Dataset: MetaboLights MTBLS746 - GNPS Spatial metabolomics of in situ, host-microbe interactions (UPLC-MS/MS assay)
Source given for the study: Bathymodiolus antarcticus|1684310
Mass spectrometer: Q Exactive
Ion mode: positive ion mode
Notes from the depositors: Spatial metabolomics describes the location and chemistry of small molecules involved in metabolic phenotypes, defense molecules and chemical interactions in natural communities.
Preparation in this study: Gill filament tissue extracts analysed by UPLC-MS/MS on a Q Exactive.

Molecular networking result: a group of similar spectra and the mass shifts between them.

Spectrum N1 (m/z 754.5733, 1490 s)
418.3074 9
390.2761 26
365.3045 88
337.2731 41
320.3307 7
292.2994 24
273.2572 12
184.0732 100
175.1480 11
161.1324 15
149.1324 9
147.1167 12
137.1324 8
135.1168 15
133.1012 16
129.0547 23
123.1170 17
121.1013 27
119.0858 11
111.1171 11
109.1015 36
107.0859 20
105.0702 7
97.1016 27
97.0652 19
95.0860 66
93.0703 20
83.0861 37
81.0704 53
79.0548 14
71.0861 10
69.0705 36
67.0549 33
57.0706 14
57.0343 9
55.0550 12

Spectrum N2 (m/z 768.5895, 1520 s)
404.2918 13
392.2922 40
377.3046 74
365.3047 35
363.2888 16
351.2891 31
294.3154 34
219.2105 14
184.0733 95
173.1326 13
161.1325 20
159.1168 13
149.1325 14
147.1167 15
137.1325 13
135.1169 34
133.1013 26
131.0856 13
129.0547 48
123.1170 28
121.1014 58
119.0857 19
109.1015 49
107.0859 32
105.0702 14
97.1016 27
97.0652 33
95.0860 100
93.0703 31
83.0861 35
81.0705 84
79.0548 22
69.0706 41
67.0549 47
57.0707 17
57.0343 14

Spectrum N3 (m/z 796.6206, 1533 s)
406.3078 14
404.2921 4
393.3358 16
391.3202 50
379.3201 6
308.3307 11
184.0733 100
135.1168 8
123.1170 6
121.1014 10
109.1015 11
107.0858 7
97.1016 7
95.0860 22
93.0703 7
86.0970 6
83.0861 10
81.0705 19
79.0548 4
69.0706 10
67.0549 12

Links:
N1 to N2: +14.0162, +CH2
N2 to N3: +28.0311, +C2H4

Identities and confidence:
N2: [M+H]+ of PC O-36:4, C44H82NO7P (rule-based lipid annotation). Sum composition; the individual chains are not resolved.
N1: Best ion formula, uncertain: C43H81NO7P+.
N3: Level 3: PC O-38:4 | C46H86NO7P | [M+H]+. Sum composition; the individual chains are not resolved.
